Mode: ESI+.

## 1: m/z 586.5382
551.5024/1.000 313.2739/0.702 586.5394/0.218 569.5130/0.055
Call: C35H72NO5+; most likely C35H68O5 as [M+NH4]+. No structure assigned. Likely class: Glycerolipids. Estimated probability 0.99. It comes off at 7.8 min.
Peaks:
  586.5394: precursor
  569.5130: C35H69O5+
  551.5024: C35H67O4+
  313.2739: C19H37O3+

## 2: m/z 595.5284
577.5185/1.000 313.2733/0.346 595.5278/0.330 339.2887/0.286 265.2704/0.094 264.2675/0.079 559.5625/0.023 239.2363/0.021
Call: Composition C37H71O5+; not identified further. Likely class: Glycerolipids. Estimated probability 1.00. It comes off at 7.9 min.
Peaks:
  595.5278: precursor
  577.5185: C37H69O4+
  339.2887: C21H39O3+
  313.2733: C19H37O3+

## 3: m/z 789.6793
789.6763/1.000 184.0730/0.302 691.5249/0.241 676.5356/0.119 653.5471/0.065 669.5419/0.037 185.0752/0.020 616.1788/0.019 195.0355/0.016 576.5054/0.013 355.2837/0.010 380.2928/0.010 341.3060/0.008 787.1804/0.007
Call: sphingomyelin; SM 40:0;O2; C45H93N2O6P; [M+H]+. It comes off at 8.0 min.
Peaks:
  789.6763: precursor
  184.0730: C5H15NO4P+

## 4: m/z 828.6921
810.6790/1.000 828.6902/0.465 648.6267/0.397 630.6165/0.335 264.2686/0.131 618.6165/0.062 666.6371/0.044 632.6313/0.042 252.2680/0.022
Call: Composition C48H94NO9+; not identified further. Likely class: Sphingolipids. Estimated probability 1.00. It comes off at 8.2 min.
Peaks:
  828.6902: precursor
  810.6790: C48H92NO8+
  666.6371: C42H84NO4+
  648.6267: C42H82NO3+
  632.6313: C42H82NO2+
  630.6165: C42H80NO2+
  618.6165: C41H80NO2+
  264.2686: C18H34N+

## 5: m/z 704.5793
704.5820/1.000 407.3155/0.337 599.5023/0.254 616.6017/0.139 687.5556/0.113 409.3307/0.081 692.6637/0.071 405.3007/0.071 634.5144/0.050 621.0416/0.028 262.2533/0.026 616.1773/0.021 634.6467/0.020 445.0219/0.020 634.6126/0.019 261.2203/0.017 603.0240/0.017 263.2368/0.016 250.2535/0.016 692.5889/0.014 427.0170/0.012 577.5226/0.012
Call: Composition C43H78NO6+; not identified further. Likely class: Glycerolipids. Estimated probability 0.99. It comes off at 8.3 min.
Peaks:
  704.5820: precursor
  687.5556: C43H75O6+
  634.5144: C39H70O6+•
  616.6017: C41H78NO2+
  599.5023: C39H67O4+
  409.3307: C25H45O4+
  407.3155: C25H43O4+
  405.3007: C25H41O4+
  263.2368: C18H31O+
  262.2533: C18H32N+
  261.2203: C18H29O+
  250.2535: C17H32N+

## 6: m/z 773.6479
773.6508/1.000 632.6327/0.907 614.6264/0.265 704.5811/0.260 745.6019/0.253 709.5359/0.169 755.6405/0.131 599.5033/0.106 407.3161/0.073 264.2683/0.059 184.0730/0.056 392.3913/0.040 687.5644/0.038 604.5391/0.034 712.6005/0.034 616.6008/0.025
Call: Composition C44H90N2O6P+; not identified further. Likely class: Organic phosphoric acids and derivatives. Estimated probability 0.95. It comes off at 8.3 min.
Peaks:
  773.6508: precursor
  755.6405: C44H88N2O5P+
  632.6327: C42H82NO2+
  614.6264: C42H80NO+
  392.3913: C26H50NO+
  264.2683: C18H34N+
  184.0730: C5H15NO4P+

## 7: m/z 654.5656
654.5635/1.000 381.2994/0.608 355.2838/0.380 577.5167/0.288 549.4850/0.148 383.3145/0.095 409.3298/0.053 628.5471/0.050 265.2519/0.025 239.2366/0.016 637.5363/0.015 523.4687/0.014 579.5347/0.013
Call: Lipid: TG 36:1 (C39H72O6, [M+NH4]+). Only the total of carbons and double bonds is known. It comes off at 8.3 min.
Peaks:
  654.5635: precursor
  577.5167: C37H69O4+
  549.4850: C35H65O4+
  409.3298: C25H45O4+
  383.3145: C23H43O4+
  381.2994: C23H41O4+
  355.2838: C21H39O4+
  265.2519: C18H33O+

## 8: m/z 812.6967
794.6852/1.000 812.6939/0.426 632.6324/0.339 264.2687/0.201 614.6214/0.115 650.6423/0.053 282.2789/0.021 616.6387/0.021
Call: Composition C48H94NO8+; not identified further. Likely class: Sphingolipids. Estimated probability 1.00. It comes off at 8.4 min.
Peaks:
  812.6939: precursor
  794.6852: C48H92NO7+
  650.6423: C42H84NO3+
  632.6324: C42H82NO2+
  614.6214: C42H80NO+
  264.2687: C18H34N+

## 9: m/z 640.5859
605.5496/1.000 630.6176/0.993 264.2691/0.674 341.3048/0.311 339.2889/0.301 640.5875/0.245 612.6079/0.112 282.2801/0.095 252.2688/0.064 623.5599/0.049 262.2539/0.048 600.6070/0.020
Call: Composition C39H78NO5+; not identified further. Likely class: Glycerolipids. Estimated probability 1.00. It comes off at 8.5 min.
Peaks:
  640.5875: precursor
  623.5599: C39H75O5+
  605.5496: C39H73O4+
  341.3048: C21H41O3+
  339.2889: C21H39O3+
  282.2801: C18H36NO+
  264.2691: C18H34N+
  262.2539: C18H32N+
  252.2688: C17H34N+

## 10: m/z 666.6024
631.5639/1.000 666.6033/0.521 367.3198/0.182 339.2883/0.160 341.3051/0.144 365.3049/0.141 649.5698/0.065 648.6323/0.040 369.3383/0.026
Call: C41H80NO5+; most likely C41H76O5 as [M+NH4]+. No structure assigned. Likely class: Glycerolipids. Estimated probability 0.99. It comes off at 8.5 min.
Peaks:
  666.6033: precursor
  631.5639: C41H75O4+
  367.3198: C23H43O3+
  365.3049: C23H41O3+
  341.3051: C21H41O3+
  339.2883: C21H39O3+

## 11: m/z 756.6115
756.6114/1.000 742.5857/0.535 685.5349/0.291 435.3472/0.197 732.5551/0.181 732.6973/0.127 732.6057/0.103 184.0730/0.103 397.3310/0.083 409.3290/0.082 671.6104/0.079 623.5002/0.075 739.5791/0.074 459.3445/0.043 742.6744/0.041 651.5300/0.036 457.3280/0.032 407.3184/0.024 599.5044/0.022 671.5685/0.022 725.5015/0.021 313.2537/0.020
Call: Level 3: TG 44:6 | C47H78O6 | [M+NH4]+. It comes off at 8.6 min.
Peaks:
  756.6114: precursor
  599.5044: C39H67O4+
  435.3472: C27H47O4+
  397.3310: C24H45O4+

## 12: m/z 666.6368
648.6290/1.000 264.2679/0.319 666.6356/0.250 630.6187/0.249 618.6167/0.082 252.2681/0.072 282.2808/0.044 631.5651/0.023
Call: Composition C42H84NO4+; not identified further. Estimated probability 1.00. It comes off at 8.7 min.
Peaks:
  666.6356: precursor
  648.6290: C42H82NO3+
  630.6187: C42H80NO2+
  618.6167: C41H80NO2+
  282.2808: C18H36NO+
  264.2679: C18H34N+
  252.2681: C17H34N+

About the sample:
Source: Rattus norvegicus
Study design: Rats received bilateral rotator cuff tears of the supraspinatus muscle. Muscle lipidomes were profiled at 0, 10, 30 and 60 days after surgery to follow changes over time.
Preparation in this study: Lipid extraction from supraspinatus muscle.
Run details: material: supraspinatus muscle; time: 10 days after surgery; setting: right shoulder; health: rotator cuff tear
Study: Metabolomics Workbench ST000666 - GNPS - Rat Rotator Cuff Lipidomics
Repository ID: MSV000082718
